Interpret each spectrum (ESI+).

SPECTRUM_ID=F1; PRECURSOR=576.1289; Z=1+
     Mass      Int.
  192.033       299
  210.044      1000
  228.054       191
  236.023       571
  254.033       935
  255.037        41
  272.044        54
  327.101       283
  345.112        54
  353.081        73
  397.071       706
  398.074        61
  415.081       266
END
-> Unassigned. It comes off at 1.3 min.

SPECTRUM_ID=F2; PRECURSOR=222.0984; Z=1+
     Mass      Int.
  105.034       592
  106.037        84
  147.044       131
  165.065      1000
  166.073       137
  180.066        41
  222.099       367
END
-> The ion is C9H12N5O2+. Likely class: Pteridines and derivatives. Confidence 0.93. It comes off at 1.3 min.
Peaks:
222.099 C9H12N5O2+ precursor
166.073 C6H8N5O+ loss of C3H4O
165.065 C6H7N5O+•

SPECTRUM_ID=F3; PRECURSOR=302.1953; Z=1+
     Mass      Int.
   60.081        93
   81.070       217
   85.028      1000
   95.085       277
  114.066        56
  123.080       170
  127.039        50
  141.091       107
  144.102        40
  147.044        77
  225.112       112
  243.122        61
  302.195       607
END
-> CAR 8:1;O, C15H27NO5, [M+H]+; acylcarnitine by its class-specific fragments. It comes off at 1.3 min.
Peaks:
302.195 C15H28NO5+ precursor
243.122 C12H19O5+ loss of C3H9N
225.112 C12H17O4+ loss of C3H11NO
147.044 C9H7O2+
144.102 C7H14NO2+
141.091 C8H13O2+
127.039 C6H7O3+
123.080 C8H11O+
95.085 C7H11+
85.028 C4H5O2+
81.070 C6H9+
60.081 C3H10N+

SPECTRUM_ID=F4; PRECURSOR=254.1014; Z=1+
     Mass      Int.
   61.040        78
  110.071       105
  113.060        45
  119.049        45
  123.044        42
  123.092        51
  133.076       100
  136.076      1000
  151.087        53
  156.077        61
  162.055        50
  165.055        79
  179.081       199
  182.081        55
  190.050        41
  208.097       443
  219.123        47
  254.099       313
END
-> Likely formula C12H15NO5 ([M+H]+, ion C12H16NO5+). Likely class: Carboxylic acids and derivatives. Confidence 0.74. It comes off at 1.3 min.
Structure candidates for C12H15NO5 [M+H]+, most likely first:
0.19 N-Lactoyl-tyrosine (N-Lac-Tyr), CC(O)C(=O)NC(Cc1ccc(O)cc1)C(=O)O
0.81 not listed
Peaks:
208.097 C11H14NO3+ loss of CH2O2
190.050 C10H8NO3+ loss of C2H8O2
182.081 C9H12NO3+ loss of C3H4O2
165.055 C9H9O3+ loss of C3H7NO2
162.055 C9H8NO2+ loss of C3H8O3
136.076 C8H10NO+
123.044 C7H7O2+
119.049 C8H7O+
113.060 C6H9O2+

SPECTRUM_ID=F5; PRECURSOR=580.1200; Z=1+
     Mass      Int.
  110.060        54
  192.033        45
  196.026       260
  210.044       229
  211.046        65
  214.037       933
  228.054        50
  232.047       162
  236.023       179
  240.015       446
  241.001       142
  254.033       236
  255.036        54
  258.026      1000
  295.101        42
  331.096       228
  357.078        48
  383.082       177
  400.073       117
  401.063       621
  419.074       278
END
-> Not annotated. It comes off at 1.4 min.

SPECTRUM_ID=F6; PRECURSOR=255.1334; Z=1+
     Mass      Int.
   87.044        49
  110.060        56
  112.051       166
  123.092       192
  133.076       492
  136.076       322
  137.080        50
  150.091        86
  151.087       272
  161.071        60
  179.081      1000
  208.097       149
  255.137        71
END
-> Likely formula C12H18N2O4 ([M+H]+, ion C12H19N2O4+). Confidence 0.83. It comes off at 1.4 min.
Peaks:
255.137 C12H19N2O4+ precursor
208.097 C11H14NO3+ loss of CH5NO
179.081 C9H11N2O2+ loss of C3H8O2
161.071 C9H9N2O+ loss of C3H10O3
151.087 C8H11N2O+
150.091 C9H12NO+
136.076 C8H10NO+
133.076 C8H9N2+
123.092 C7H11N2+
110.060 C6H8NO+
87.044 C4H7O2+

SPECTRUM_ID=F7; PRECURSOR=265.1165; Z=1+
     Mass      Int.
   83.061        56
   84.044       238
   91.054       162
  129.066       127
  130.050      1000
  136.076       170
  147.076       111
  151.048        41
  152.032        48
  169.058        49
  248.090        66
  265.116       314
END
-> Phenylacetylglutamine, C13H16N2O4, [M+H]+, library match (level 2). SMILES NC(=O)CCC(NC(=O)Cc1ccccc1)C(=O)O. It comes off at 1.4 min.
Peaks:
265.116 C13H17N2O4+ precursor
147.076 C5H11N2O3+ (piece *NC(CCC(N)=O)C(=O)O)
136.076 C8H10NO+ (piece *NC(=O)Cc1ccccc1)
130.050 C5H8NO3+ (piece *C(CCC(N)=O)C(=O)O)
129.066 C5H9N2O2+
91.054 C7H7+ benzyl/tropylium
84.044 C4H6NO+
83.061 C4H7N2+

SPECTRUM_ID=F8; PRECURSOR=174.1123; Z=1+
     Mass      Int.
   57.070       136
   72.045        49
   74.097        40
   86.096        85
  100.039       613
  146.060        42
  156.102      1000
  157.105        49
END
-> Likely formula C8H15NO3 ([M+H]+, ion C8H16NO3+). Confidence 0.99. It comes off at 1.4 min.
Structure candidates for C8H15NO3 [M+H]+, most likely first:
0.10 4-(butylamino)-4-oxobutanoic acid, CCCCNC(=O)CCC(=O)O
0.90 not listed
Peaks:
156.102 C8H14NO2+ loss of H2O
100.039 C4H6NO2+ loss of C4H10O
86.096 C5H12N+ loss of C3H4O3
74.097 C4H12N+
72.045 C3H6NO+
57.070 C4H9+

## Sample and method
Sample origin: Homo sapiens
Acquired on: Q Exactive
Preparation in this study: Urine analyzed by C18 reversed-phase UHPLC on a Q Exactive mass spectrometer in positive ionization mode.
Material: urine
Method: C18 RP-UHPLC positive mode, Q Exactive
Clinical group: healthy
Title: SEED Grants - - Urine
Keywords: GNPS, Urine, SEED Grants, Metabolomics
